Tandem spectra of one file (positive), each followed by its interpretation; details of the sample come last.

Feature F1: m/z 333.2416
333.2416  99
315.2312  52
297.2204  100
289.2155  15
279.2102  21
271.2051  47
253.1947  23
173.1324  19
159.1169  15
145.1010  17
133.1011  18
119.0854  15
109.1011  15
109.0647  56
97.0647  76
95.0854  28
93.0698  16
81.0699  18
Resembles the [M+H]+ spectrum of 17alpha-hydroxyprogesterone (CC(=O)C1(O)CCC2C3CC=C4CC(=O)CCC4(C)C3CCC21C, m/z 331.2268); the precursor differs by +H2. So [M+H]+ of C21H32O3. The formula is firmer than the structure. Elutes at 283 s.
Fragment ions: 333.2416: C21H33O3+ precursor | 315.2312: C21H31O2+ loss of H2O | 297.2204: C21H29O+ loss of 2 H2O | 289.2155: C19H29O2+ loss of C2H4O | 279.2102: C21H27+ loss of 3 H2O | 271.2051: C19H27O+ loss of C2H6O2 | 253.1947: C19H25+ loss of C2H8O3 | 173.1324: C13H17+ loss of C8H16O3 | 159.1169: C12H15+ loss of C9H18O3 | 145.1010: C11H13+ loss of C10H20O3 | 119.0854: C9H11+ | 109.1011: C8H13+ | 109.0647: C7H9O+ | 97.0647: C6H9O+ | 95.0854: C7H11+ | 81.0699: C6H9+

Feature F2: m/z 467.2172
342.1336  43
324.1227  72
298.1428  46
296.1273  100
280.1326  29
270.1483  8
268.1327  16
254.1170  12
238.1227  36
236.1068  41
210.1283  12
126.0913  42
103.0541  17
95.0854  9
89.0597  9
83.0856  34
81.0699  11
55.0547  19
The ion is C26H31N2O6+. Elutes at 265 s.
Fragment ions: 342.1336: C19H20NO5+ loss of C7H11NO | 324.1227: C19H18NO4+ loss of C7H13NO2 | 298.1428: C18H20NO3+ loss of C8H11NO3 | 296.1273: C18H18NO3+ loss of C8H13NO3 | 280.1326: C18H18NO2+ loss of C8H13NO4 | 270.1483: C17H20NO2+ loss of C9H11NO4 | 268.1327: C17H18NO2+ loss of C9H13NO4 | 254.1170: C16H16NO2+ | 238.1227: C16H16NO+ | 236.1068: C16H14NO+ | 210.1283: C15H16N+ | 126.0913: C7H12NO+ | 103.0541: C8H7+ | 95.0854: C7H11+ | 83.0856: C6H11+ | 81.0699: C6H9+ | 55.0547: C4H7+

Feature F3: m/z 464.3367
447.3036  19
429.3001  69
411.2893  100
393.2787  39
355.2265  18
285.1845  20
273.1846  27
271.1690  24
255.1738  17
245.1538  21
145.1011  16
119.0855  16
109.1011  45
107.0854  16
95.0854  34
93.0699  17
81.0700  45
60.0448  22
The ion is C27H46NO5+. Elutes at 274 s.
Fragment ions: 429.3001: C27H41O4+ loss of H2O + NH3 | 411.2893: C27H39O3+ loss of 2 H2O + NH3 | 393.2787: C27H37O2+ loss of H9NO3 | 273.1846: C18H25O2+ loss of C9H21NO3 | 255.1738: C18H23O+ | 245.1538: C16H21O2+ | 145.1011: C11H13+ | 119.0855: C9H11+ | 109.1011: C8H13+ | 107.0854: C8H11+ | 95.0854: C7H11+ | 93.0699: C7H9+ | 81.0700: C6H9+

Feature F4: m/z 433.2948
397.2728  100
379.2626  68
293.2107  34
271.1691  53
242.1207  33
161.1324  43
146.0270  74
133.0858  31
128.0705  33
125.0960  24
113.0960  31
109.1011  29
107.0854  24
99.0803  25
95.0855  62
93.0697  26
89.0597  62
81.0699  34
The ion is C26H41O5+. Elutes at 256 s.
Fragment ions: 397.2728: C26H37O3+ loss of 2 H2O | 379.2626: C26H35O2+ loss of 3 H2O | 293.2107: C18H29O3+ loss of C8H12O2 | 271.1691: C18H23O2+ loss of C8H18O3 | 161.1324: C12H17+ | 125.0960: C8H13O+ | 113.0960: C7H13O+ | 109.1011: C8H13+ | 107.0854: C8H11+ | 99.0803: C6H11O+ | 95.0855: C7H11+ | 93.0697: C7H9+ | 81.0699: C6H9+

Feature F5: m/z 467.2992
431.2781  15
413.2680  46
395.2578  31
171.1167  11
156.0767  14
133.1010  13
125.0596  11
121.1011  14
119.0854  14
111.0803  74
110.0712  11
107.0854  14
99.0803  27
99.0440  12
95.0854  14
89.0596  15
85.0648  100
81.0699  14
The ion is C26H43O7+. Elutes at 244 s.
Fragment ions: 431.2781: C26H39O5+ loss of 2 H2O | 413.2680: C26H37O4+ loss of 3 H2O | 395.2578: C26H35O3+ loss of H8O4 | 171.1167: C13H15+ | 125.0596: C7H9O2+ | 121.1011: C9H13+ | 119.0854: C9H11+ | 111.0803: C7H11O+ | 107.0854: C8H11+ | 99.0803: C6H11O+ | 99.0440: C5H7O2+ | 95.0854: C7H11+ | 85.0648: C5H9O+ | 81.0699: C6H9+

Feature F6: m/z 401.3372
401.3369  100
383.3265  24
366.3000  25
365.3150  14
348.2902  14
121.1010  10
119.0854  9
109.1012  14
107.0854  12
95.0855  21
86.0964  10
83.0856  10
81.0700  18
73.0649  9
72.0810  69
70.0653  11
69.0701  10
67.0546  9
C22H45N2O4+; most likely C22H44N2O4 as [M+H]+. No structure assigned. Elutes at 276 s.
Fragment ions: 401.3369: C22H45N2O4+ precursor | 383.3265: C22H43N2O3+ loss of H2O | 366.3000: C22H40NO3+ loss of H2O + NH3 | 365.3150: C22H41N2O2+ loss of 2 H2O | 348.2902: C22H38NO2+ loss of 2 H2O + NH3 | 121.1010: C9H13+ | 119.0854: C9H11+ | 109.1012: C8H13+ | 107.0854: C8H11+ | 95.0855: C7H11+ | 86.0964: C5H12N+ | 83.0856: C6H11+ | 81.0700: C6H9+ | 73.0649: C4H9O+ | 72.0810: C4H10N+ | 70.0653: C4H8N+ | 69.0701: C5H9+ | 67.0546: C5H7+

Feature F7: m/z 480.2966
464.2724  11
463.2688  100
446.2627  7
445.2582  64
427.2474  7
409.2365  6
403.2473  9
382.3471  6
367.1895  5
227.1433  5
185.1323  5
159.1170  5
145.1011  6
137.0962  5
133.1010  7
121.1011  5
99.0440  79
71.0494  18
C26H42NO7+; most likely C26H38O7 as [M+NH4]+. No structure assigned. Elutes at 253 s.
Fragment ions: 463.2688: C26H39O7+ loss of NH3 | 445.2582: C26H37O6+ loss of H2O + NH3 | 427.2474: C26H35O5+ loss of 2 H2O + NH3 | 409.2365: C26H33O4+ loss of H9NO3 | 403.2473: C24H35O5+ loss of C2H7NO2 | 367.1895: C23H27O4+ loss of C3H15NO3 | 227.1433: C16H19O+ | 185.1323: C14H17+ | 159.1170: C12H15+ | 145.1011: C11H13+ | 137.0962: C9H13O+ | 121.1011: C9H13+ | 99.0440: C5H7O2+ | 71.0494: C4H7O+

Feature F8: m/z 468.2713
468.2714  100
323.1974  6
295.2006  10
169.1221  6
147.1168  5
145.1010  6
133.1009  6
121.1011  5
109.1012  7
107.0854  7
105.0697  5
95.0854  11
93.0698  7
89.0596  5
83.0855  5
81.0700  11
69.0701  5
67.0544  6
The ion is C26H39NNaO5+. Another ion of the same compound would help confirm this. Elutes at 290 s.
Fragment ions: 468.2714: C26H39NNaO5+ precursor | 323.1974: C20H28NaO2+ loss of C6H11NO3 | 169.1221: C10H17O2+ | 147.1168: C11H15+ | 145.1010: C11H13+ | 121.1011: C9H13+ | 109.1012: C8H13+ | 107.0854: C8H11+ | 105.0697: C8H9+ | 95.0854: C7H11+ | 93.0698: C7H9+ | 83.0855: C6H11+ | 81.0700: C6H9+ | 69.0701: C5H9+ | 67.0544: C5H7+

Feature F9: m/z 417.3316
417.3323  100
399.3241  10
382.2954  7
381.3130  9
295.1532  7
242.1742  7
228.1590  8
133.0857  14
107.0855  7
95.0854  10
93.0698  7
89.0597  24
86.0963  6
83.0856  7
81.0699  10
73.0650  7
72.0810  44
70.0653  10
C22H45N2O5+; most likely C22H44N2O5 as [M+H]+. No structure assigned. Elutes at 242 s.
Fragment ions: 417.3323: C22H45N2O5+ precursor | 382.2954: C22H40NO4+ loss of H2O + NH3 | 381.3130: C22H41N2O3+ loss of 2 H2O | 242.1742: C13H24NO3+ loss of C9H21NO2 | 228.1590: C12H22NO3+ loss of C10H23NO2 | 107.0855: C8H11+ | 95.0854: C7H11+ | 93.0698: C7H9+ | 86.0963: C5H12N+ | 83.0856: C6H11+ | 81.0699: C6H9+ | 73.0650: C4H9O+ | 72.0810: C4H10N+ | 70.0653: C4H8N+

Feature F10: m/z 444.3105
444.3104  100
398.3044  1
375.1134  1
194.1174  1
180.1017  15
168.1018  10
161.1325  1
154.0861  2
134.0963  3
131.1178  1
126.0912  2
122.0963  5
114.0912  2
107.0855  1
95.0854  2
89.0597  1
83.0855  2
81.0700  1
Ion formula probably C27H42NO4+. Elutes at 286 s.
Fragment ions: 444.3104: C27H42NO4+ precursor | 398.3044: C26H40NO2+ loss of CH2O2 | 194.1174: C11H16NO2+ | 180.1017: C10H14NO2+ | 168.1018: C9H14NO2+ | 161.1325: C12H17+ | 154.0861: C8H12NO2+ | 134.0963: C9H12N+ | 126.0912: C7H12NO+ | 122.0963: C8H12N+ | 114.0912: C6H12NO+ | 107.0855: C8H11+ | 95.0854: C7H11+ | 83.0855: C6H11+ | 81.0700: C6H9+

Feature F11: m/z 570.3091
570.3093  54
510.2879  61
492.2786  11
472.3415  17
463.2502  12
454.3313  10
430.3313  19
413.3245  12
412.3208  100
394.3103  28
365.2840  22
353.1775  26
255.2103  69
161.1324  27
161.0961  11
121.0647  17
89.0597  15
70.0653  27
C29H48NO8S+; most likely C29H47NO8S as [M+H]+. No structure assigned. Class: Steroids and steroid derivatives. Elutes at 254 s.
Fragment ions: 570.3093: C29H48NO8S+ precursor | 510.2879: C27H44NO6S+ loss of C2H4O2 | 492.2786: C27H42NO5S+ loss of C2H6O3 | 472.3415: C29H46NO4+ loss of H2O4S | 463.2502: C26H39O5S+ loss of C3H9NO3 | 430.3313: C27H44NO3+ loss of C2H4O5S | 412.3208: C27H42NO2+ loss of C2H6O6S | 394.3103: C27H40NO+ loss of C2H8O7S | 365.2840: C26H37O+ | 353.1775: C19H29O4S+ | 255.2103: C19H27+ | 161.1324: C12H17+ | 161.0961: C11H13O+ | 121.0647: C8H9O+ | 70.0653: C4H8N+

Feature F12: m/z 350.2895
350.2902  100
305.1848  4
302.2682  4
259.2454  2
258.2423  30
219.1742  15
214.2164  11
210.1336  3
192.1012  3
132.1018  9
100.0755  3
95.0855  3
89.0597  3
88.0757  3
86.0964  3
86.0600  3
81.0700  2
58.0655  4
Ion formula probably C18H40NO5+. Elutes at 291 s.
Fragment ions: 350.2902: C18H40NO5+ precursor | 302.2682: C17H36NO3+ loss of CH4O2 | 258.2423: C15H32NO2+ loss of C3H8O3 | 219.1742: C15H23O+ loss of C3H17NO4 | 214.2164: C13H28NO+ loss of C5H12O4 | 210.1336: C8H20NO5+ loss of C10H20 | 132.1018: C6H14NO2+ | 100.0755: C5H10NO+ | 95.0855: C7H11+ | 88.0757: C4H10NO+ | 86.0964: C5H12N+ | 86.0600: C4H8NO+ | 81.0700: C6H9+ | 58.0655: C3H8N+

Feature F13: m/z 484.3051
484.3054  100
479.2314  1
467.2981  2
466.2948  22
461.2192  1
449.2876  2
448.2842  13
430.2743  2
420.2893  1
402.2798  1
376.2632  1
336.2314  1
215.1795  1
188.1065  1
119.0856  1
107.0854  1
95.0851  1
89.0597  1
The ion is C29H42NO5+. Elutes at 255 s.
Fragment ions: 484.3054: C29H42NO5+ precursor | 466.2948: C29H40NO4+ loss of H2O | 448.2842: C29H38NO3+ loss of 2 H2O | 430.2743: C29H36NO2+ loss of 3 H2O | 402.2798: C28H36NO+ loss of CH6O4 | 376.2632: C26H34NO+ loss of C3H8O4

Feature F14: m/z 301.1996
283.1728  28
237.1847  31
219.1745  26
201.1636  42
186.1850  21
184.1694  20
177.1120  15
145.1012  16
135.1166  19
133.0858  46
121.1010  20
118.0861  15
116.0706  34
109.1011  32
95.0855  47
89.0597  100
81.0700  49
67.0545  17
C16H29O5+; most likely C16H28O5 as [M+H]+. No structure assigned. Elutes at 276 s.
Fragment ions: 237.1847: C15H25O2+ loss of CH2O2 + H2O | 219.1745: C15H23O+ loss of CH6O4 | 201.1636: C15H21+ loss of CH8O5 | 177.1120: C8H17O4+ loss of C8H12O | 145.1012: C11H13+ loss of C5H16O5 | 135.1166: C10H15+ loss of C6H14O5 | 121.1010: C9H13+ loss of C7H16O5 | 109.1011: C8H13+ loss of C8H16O5 | 95.0855: C7H11+ | 89.0597: C4H9O2+ | 81.0700: C6H9+ | 67.0545: C5H7+

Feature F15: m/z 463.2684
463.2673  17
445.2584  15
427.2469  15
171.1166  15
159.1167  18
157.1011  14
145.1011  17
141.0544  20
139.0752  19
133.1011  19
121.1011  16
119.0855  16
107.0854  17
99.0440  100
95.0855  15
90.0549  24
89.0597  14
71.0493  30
The ion is C26H39O7+. Elutes at 243 s.
Fragment ions: 463.2673: C26H39O7+ precursor | 445.2584: C26H37O6+ loss of H2O | 427.2469: C26H35O5+ loss of 2 H2O | 171.1166: C13H15+ | 159.1167: C12H15+ | 157.1011: C12H13+ | 145.1011: C11H13+ | 141.0544: C7H9O3+ | 139.0752: C8H11O2+ | 121.1011: C9H13+ | 119.0855: C9H11+ | 107.0854: C8H11+ | 99.0440: C5H7O2+ | 95.0855: C7H11+ | 71.0493: C4H7O+

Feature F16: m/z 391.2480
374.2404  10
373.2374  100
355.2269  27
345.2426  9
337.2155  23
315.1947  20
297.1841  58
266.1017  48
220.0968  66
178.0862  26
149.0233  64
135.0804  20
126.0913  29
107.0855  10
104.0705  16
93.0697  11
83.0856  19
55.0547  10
The ion is C23H35O5+. Elutes at 241 s.
Fragment ions: 373.2374: C23H33O4+ loss of H2O | 355.2269: C23H31O3+ loss of 2 H2O | 345.2426: C22H33O3+ loss of CH2O2 | 337.2155: C23H29O2+ loss of 3 H2O | 315.1947: C20H27O3+ loss of C3H8O2 | 297.1841: C20H25O2+ loss of C3H10O3 | 149.0233: C8H5O3+ | 135.0804: C9H11O+ | 107.0855: C8H11+ | 93.0697: C7H9+ | 83.0856: C6H11+ | 55.0547: C4H7+

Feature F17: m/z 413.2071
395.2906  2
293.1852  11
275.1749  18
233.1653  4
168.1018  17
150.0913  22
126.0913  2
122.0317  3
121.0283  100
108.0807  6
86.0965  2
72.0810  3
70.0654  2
The ion is C23H29N2O5+. Elutes at 239 s.
Fragment ions: 293.1852: C16H25N2O3+ loss of C7H4O2 | 275.1749: C16H23N2O2+ loss of C7H6O3 | 168.1018: C9H14NO2+ | 150.0913: C9H12NO+ | 121.0283: C7H5O2+ | 108.0807: C7H10N+

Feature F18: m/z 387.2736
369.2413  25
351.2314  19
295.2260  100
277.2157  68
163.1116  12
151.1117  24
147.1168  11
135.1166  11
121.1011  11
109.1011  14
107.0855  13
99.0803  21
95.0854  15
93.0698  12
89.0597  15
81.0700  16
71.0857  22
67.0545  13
C21H39O6+; most likely C21H38O6 as [M+H]+. No structure assigned. Elutes at 274 s.
Fragment ions: 295.2260: C18H31O3+ loss of C3H8O3 | 277.2157: C18H29O2+ loss of C3H10O4 | 163.1116: C11H15O+ | 151.1117: C10H15O+ | 147.1168: C11H15+ | 135.1166: C10H15+ | 121.1011: C9H13+ | 109.1011: C8H13+ | 107.0855: C8H11+ | 99.0803: C6H11O+ | 95.0854: C7H11+ | 93.0698: C7H9+ | 81.0700: C6H9+ | 71.0857: C5H11+ | 67.0545: C5H7+

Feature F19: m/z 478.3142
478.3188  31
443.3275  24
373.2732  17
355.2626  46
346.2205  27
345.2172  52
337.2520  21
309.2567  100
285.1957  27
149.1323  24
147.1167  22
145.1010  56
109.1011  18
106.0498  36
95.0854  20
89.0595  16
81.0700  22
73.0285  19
C27H44NO6+; most likely C27H43NO6 as [M+H]+. No structure assigned. Class: Steroids and steroid derivatives. Elutes at 276 s.
Fragment ions: 478.3188: C27H44NO6+ precursor | 373.2732: C24H37O3+ loss of C3H7NO3 | 355.2626: C24H35O2+ loss of C3H9NO4 | 346.2205: C17H32NO6+ loss of C10H12 | 337.2520: C24H33O+ loss of C3H11NO5 | 309.2567: C23H33+ loss of C4H11NO6 | 149.1323: C11H17+ | 147.1167: C11H15+ | 145.1010: C11H13+ | 109.1011: C8H13+ | 106.0498: C3H8NO3+ | 95.0854: C7H11+ | 81.0700: C6H9+ | 73.0285: C3H5O2+
Structure candidates for C27H43NO6 [M+H]+, most likely first: CC(CCC(=O)NC(CO)C(=O)O)C1CCC2C3CCC4CC(O)CCC4(C)C3CC(=O)C12C (in silico) (0.15) | something else (0.85)

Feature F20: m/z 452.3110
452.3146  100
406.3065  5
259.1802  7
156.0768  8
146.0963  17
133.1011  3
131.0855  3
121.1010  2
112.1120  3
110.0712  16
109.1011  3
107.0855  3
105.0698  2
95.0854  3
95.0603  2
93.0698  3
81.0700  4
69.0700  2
No confident match or formula. Elutes at 279 s.

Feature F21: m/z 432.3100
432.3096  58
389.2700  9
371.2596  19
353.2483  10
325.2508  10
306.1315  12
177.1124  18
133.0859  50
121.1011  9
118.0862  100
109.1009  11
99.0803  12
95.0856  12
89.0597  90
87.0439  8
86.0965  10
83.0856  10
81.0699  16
The ion is C26H42NO4+. Elutes at 252 s.
Fragment ions: 432.3096: C26H42NO4+ precursor | 389.2700: C24H37O4+ loss of C2H5N | 371.2596: C24H35O3+ loss of C2H7NO | 353.2483: C24H33O2+ loss of C2H9NO2 | 325.2508: C23H33O+ loss of C3H9NO3 | 121.1011: C9H13+ | 118.0862: C5H12NO2+ | 109.1009: C8H13+ | 99.0803: C6H11O+ | 95.0856: C7H11+ | 87.0439: C4H7O2+ | 86.0965: C5H12N+ | 83.0856: C6H11+ | 81.0699: C6H9+

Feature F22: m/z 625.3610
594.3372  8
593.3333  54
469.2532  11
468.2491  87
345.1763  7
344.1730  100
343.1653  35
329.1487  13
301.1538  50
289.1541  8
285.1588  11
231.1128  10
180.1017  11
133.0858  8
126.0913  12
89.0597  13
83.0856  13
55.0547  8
C34H49N4O7+; most likely C34H48N4O7 as [M+H]+. No structure assigned. Class: Tetrapyrroles and derivatives. Elutes at 239 s.
Fragment ions: 593.3333: C33H45N4O6+ loss of CH4O | 468.2491: C26H34N3O5+ loss of C8H15NO2 | 344.1730: C19H24N2O4+• | 343.1653: C19H23N2O4+ | 329.1487: C18H21N2O4+ | 301.1538: C17H21N2O3+ | 289.1541: C16H21N2O3+ | 285.1588: C17H21N2O2+ | 231.1128: C13H15N2O2+ | 180.1017: C10H14NO2+ | 126.0913: C7H12NO+ | 83.0856: C6H11+ | 55.0547: C4H7+

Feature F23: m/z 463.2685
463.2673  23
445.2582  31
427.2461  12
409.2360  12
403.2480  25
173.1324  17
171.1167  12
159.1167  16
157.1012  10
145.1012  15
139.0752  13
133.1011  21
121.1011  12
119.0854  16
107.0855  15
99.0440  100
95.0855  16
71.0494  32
The ion is C26H39O7+. Elutes at 282 s.
Fragment ions: 463.2673: C26H39O7+ precursor | 445.2582: C26H37O6+ loss of H2O | 427.2461: C26H35O5+ loss of 2 H2O | 409.2360: C26H33O4+ loss of 3 H2O | 403.2480: C24H35O5+ loss of C2H4O2 | 173.1324: C13H17+ | 171.1167: C13H15+ | 159.1167: C12H15+ | 157.1012: C12H13+ | 145.1012: C11H13+ | 139.0752: C8H11O2+ | 121.1011: C9H13+ | 119.0854: C9H11+ | 107.0855: C8H11+ | 99.0440: C5H7O2+ | 95.0855: C7H11+ | 71.0494: C4H7O+

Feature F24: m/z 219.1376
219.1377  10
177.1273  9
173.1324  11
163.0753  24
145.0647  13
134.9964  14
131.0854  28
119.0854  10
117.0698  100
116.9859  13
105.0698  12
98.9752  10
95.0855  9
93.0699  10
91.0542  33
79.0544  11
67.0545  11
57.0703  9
The ion is C14H19O2+. Elutes at 288 s.
Fragment ions: 219.1377: C14H19O2+ precursor | 177.1273: C12H17O+ loss of C2H2O | 173.1324: C13H17+ loss of CH2O2 | 163.0753: C10H11O2+ loss of C4H8 | 145.0647: C10H9O+ loss of C4H10O | 131.0854: C10H11+ loss of C4H8O2 | 119.0854: C9H11+ loss of C5H8O2 | 117.0698: C9H9+ loss of C5H10O2 | 105.0698: C8H9+ loss of C6H10O2 | 95.0855: C7H11+ loss of C7H8O2 | 93.0699: C7H9+ loss of C7H10O2 | 91.0542: C7H7+ loss of C7H12O2 | 79.0544: C6H7+ loss of C8H12O2 | 67.0545: C5H7+ loss of C9H12O2 | 57.0703: C4H9+ loss of C10H10O2

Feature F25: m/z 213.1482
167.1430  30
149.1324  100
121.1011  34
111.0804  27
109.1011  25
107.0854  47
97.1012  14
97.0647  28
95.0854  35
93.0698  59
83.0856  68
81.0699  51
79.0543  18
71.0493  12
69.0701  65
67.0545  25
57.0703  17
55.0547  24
[M+H-H2O]+ of Dodecanedioic acid (C12H22O4); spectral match. C(CCCCCCCC(=O)O)CCC(=O)O Lipid shorthand: FA 12:1;O2. The spectrum does not place double bonds or branches. (Lipids and lipid-like molecules > Fatty Acyls). Elutes at 263 s.
Fragment ions: 167.1430: C11H19O+ loss of CH2O2 | 149.1324: C11H17+ loss of CH2O2 + H2O | 121.1011: C9H13+ loss of C3H8O3 | 111.0804: C7H11O+ loss of C5H10O2 | 109.1011: C8H13+ loss of C4H8O3 | 107.0854: C8H11+ loss of C4H10O3 | 97.1012: C7H13+ loss of C5H8O3 | 97.0647: C6H9O+ loss of C6H12O2 | 95.0854: C7H11+ loss of C5H10O3 | 93.0698: C7H9+ loss of C5H12O3 | 83.0856: C6H11+ loss of C6H10O3 | 81.0699: C6H9+ loss of C6H12O3 | 79.0543: C6H7+ loss of C6H14O3 | 71.0493: C4H7O+ loss of C8H14O2 | 69.0701: C5H9+ loss of C7H12O3 | 67.0545: C5H7+ loss of C7H14O3 | 57.0703: C4H9+ loss of C8H12O3 | 55.0547: C4H7+ loss of C8H14O3

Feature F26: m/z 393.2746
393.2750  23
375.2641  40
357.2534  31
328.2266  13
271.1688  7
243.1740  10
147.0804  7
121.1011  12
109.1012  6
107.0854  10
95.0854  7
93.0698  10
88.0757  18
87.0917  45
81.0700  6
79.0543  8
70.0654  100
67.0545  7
The ion is C22H37N2O4+. Elutes at 275 s.
Fragment ions: 393.2750: C22H37N2O4+ precursor | 375.2641: C22H35N2O3+ loss of H2O | 357.2534: C22H33N2O2+ loss of 2 H2O | 328.2266: C21H30NO2+ loss of CH7NO2 | 243.1740: C17H23O+ loss of C5H14N2O3 | 147.0804: C10H11O+ | 121.1011: C9H13+ | 109.1012: C8H13+ | 107.0854: C8H11+ | 95.0854: C7H11+ | 93.0698: C7H9+ | 88.0757: C4H10NO+ | 87.0917: C4H11N2+ | 81.0700: C6H9+ | 79.0543: C6H7+ | 70.0654: C4H8N+ | 67.0545: C5H7+

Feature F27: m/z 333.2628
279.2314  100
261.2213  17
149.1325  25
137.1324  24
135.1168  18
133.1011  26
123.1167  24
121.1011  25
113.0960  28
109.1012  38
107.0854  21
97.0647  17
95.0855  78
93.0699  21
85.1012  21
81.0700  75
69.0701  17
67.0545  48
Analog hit: FA 18:1;O2 | [M+H]+ | delta +18.0106 | +H2O. That gives C18H37O5+. Likely change: water added: a hydrated form, or a less dehydrated ion of the same compound. The formula is firmer than the structure. Elutes at 274 s.
Fragment ions: 279.2314: C18H31O2+ loss of 3 H2O | 261.2213: C18H29O+ loss of H8O4 | 149.1325: C11H17+ loss of C7H20O5 | 137.1324: C10H17+ loss of C8H20O5 | 135.1168: C10H15+ loss of C8H22O5 | 123.1167: C9H15+ | 121.1011: C9H13+ | 113.0960: C7H13O+ | 109.1012: C8H13+ | 107.0854: C8H11+ | 97.0647: C6H9O+ | 95.0855: C7H11+ | 93.0699: C7H9+ | 85.1012: C6H13+ | 81.0700: C6H9+ | 69.0701: C5H9+ | 67.0545: C5H7+

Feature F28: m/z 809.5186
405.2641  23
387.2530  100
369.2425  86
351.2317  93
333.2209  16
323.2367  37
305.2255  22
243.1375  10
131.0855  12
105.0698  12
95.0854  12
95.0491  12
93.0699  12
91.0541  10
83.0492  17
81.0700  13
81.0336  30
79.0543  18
The ion is C48H73O10+. Class: Steroids and steroid derivatives. Elutes at 263 s.
Fragment ions: 405.2641: C24H37O5+ | 387.2530: C24H35O4+ | 369.2425: C24H33O3+ | 351.2317: C24H31O2+ | 333.2209: C24H29O+ | 323.2367: C23H31O+ | 305.2255: C23H29+ | 243.1375: C16H19O2+ | 131.0855: C10H11+ | 105.0698: C8H9+ | 95.0854: C7H11+ | 95.0491: C6H7O+ | 93.0699: C7H9+ | 91.0541: C7H7+ | 83.0492: C5H7O+ | 81.0700: C6H9+ | 81.0336: C5H5O+ | 79.0543: C6H7+

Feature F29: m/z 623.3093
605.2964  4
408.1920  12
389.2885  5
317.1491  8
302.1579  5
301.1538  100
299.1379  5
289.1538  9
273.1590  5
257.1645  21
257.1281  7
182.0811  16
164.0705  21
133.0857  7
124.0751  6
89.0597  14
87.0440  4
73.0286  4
C33H43N4O8+; most likely C33H42N4O8 as [M+H]+. No structure assigned. Class: Tetrapyrroles and derivatives. Elutes at 249 s.
Fragment ions: 408.1920: C23H26N3O4+ | 317.1491: C17H21N2O4+ | 301.1538: C17H21N2O3+ | 299.1379: C17H19N2O3+ | 289.1538: C16H21N2O3+ | 273.1590: C16H21N2O2+ | 257.1645: C16H21N2O+ | 257.1281: C15H17N2O2+ | 182.0811: C9H12NO3+ | 164.0705: C9H10NO2+ | 124.0751: C7H10NO+ | 87.0440: C4H7O2+ | 73.0286: C3H5O2+

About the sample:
Species: Homo sapiens
Acquired on: Q Exactive
Study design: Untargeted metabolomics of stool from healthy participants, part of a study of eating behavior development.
Material: stool
Extract: ethanol-water (9:1)
Clinical group: healthy
Method: C18 RP-UHPLC, Q Exactive, positive mode
Title: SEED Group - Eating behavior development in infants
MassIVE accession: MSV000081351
